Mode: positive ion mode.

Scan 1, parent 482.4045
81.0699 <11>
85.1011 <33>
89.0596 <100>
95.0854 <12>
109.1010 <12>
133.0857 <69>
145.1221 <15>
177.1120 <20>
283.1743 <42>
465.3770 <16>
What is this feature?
Ion C25H56NO7+, likely [M+NH4]+ of C25H52O7; structure open. Likely class: Organooxygen compounds. (p = 0.91). Observed at 656 s.
Peak formulas, by exact mass: 465.3770 C25H53O7+ (NH3 lost); 283.1743 C12H27O7+; 145.1221 C8H17O2+; 109.1010 C8H13+; 95.0854 C7H11+; 85.1011 C6H13+; 81.0699 C6H9+
Structure candidates for C25H52O7 [M+NH4]+, most likely first: CCCCCCCCCCCCCOCCOCCOCCOCCOCCOCCO: 30%; CC(C)CCCCCCCCCCOCCOCCOCCOCCOCCOCCO: 9%; something else: 61%

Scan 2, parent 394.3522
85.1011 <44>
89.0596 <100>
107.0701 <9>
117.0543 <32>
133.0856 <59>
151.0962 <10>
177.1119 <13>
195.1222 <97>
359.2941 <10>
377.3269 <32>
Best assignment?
Ion C21H48NO5+, likely [M+NH4]+ of C21H44O5; structure open. Likely class: Organooxygen compounds. (p = 0.94). Observed at 657 s.
Peak formulas, by exact mass: 195.1222 C8H19O5+; 151.0962 C6H15O4+; 117.0543 C5H9O3+; 107.0701 C4H11O3+; 85.1011 C6H13+
Structure candidates for C21H44O5 [M+NH4]+, most likely first: 2-[2-[2-(2-tridecoxyethoxy)ethoxy]ethoxy]ethanol, CCCCCCCCCCCCCOCCOCCOCCOCCO: 39%; 2-[2-[2-[2-(11-methyldodecoxy)ethoxy]ethoxy]ethoxy]ethanol, CC(C)CCCCCCCCCCOCCOCCOCCOCCO: 11%; CCCCCCCCCC(C)CCOCCOCCOCCOCCO (in silico): 3%; something else: 47%

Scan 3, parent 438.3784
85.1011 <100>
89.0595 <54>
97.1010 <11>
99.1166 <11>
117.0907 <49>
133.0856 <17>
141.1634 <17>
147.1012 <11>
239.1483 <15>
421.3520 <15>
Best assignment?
Ion C23H52NO6+, likely [M+NH4]+ of C23H48O6; structure open. Likely class: Organooxygen compounds. (p = 0.98). Observed at 662 s.
Peak formulas, by exact mass: 421.3520 C23H49O6+ (NH3 lost); 239.1483 C10H23O6+; 147.1012 C7H15O3+; 141.1634 C10H21+; 117.0907 C6H13O2+; 99.1166 C7H15+; 97.1010 C7H13+; 85.1011 C6H13+
Structure candidates for C23H48O6 [M+NH4]+, most likely first: CCCCCCCCCCOCC(C)OCC(C)OCC(C)OCCOCCO (in silico): 17%; something else: 83%

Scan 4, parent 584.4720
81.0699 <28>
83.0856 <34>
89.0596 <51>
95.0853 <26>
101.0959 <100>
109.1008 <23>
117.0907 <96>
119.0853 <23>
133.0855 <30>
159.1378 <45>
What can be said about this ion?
Composition C30H66NO9+; not identified further. Likely class: Organooxygen compounds. (p = 0.98). Observed at 672 s.
Peak formulas, by exact mass: 159.1378 C9H19O2+; 119.0853 C9H11+; 117.0907 C6H13O2+; 109.1008 C8H13+; 101.0959 C6H13O+; 95.0853 C7H11+; 89.0596 C4H9O2+; 83.0856 C6H11+; 81.0699 C6H9+

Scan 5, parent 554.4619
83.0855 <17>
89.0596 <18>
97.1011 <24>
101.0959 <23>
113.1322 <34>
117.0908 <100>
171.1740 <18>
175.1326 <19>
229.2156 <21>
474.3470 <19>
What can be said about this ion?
Ion C29H64NO8+, likely [M+NH4]+ of C29H60O8; structure open. Likely class: Organooxygen compounds. (p = 0.96). Observed at 680 s.
Peak formulas, by exact mass: 229.2156 C14H29O2+; 175.1326 C9H19O3+; 171.1740 C11H23O+; 117.0908 C6H13O2+; 113.1322 C8H17+; 101.0959 C6H13O+; 97.1011 C7H13+; 83.0855 C6H11+
Structure candidates for C29H60O8 [M+NH4]+, most likely first: CCCCCCCCOCC(C)OCC(C)OCC(C)OCC(C)OCC(C)OCC(C)OCC(C)O (in silico): 12%; something else: 88%

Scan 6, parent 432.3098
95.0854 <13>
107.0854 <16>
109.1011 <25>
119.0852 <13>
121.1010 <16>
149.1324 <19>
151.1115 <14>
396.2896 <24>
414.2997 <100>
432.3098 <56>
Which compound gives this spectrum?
Composition C26H42NO4+; not identified further. (p = 1.00). Observed at 683 s.
Peak formulas, by exact mass: 432.3098 C26H42NO4+ (precursor); 414.2997 C26H40NO3+ (H2O lost); 396.2896 C26H38NO2+ (2 H2O lost); 151.1115 C10H15O+; 149.1324 C11H17+; 119.0852 C9H11+; 109.1011 C8H13+; 107.0854 C8H11+; 95.0854 C7H11+

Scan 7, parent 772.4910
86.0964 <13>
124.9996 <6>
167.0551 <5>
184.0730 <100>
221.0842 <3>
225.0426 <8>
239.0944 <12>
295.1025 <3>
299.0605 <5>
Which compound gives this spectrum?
PC 36:9, C44H70NO8P, [M+H]+; phosphatidylcholine by its class-specific fragments. Observed at 687 s.
Peak formulas, by exact mass: 239.0944 C15H13NO2+•; 184.0730 C5H15NO4P+; 124.9996 C2H6O4P+; 86.0964 C5H12N+

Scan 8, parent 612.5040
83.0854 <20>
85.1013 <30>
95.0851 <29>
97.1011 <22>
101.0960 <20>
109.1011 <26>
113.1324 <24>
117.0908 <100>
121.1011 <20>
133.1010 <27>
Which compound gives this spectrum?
Ion C32H70NO9+, likely [M+NH4]+ of C32H66O9; structure open. Likely class: Organooxygen compounds. (p = 0.93). Observed at 695 s.
Peak formulas, by exact mass: 117.0908 C6H13O2+; 113.1324 C8H17+; 109.1011 C8H13+; 101.0960 C6H13O+; 97.1011 C7H13+; 95.0851 C7H11+; 85.1013 C6H13+; 83.0854 C6H11+
Structure candidates for C32H66O9 [M+NH4]+, most likely first: CCCCCCCCOCC(C)OCC(C)OCC(C)OCC(C)OCC(C)OCC(C)OCC(C)OCC(C)O (in silico): 10%; something else: 90%
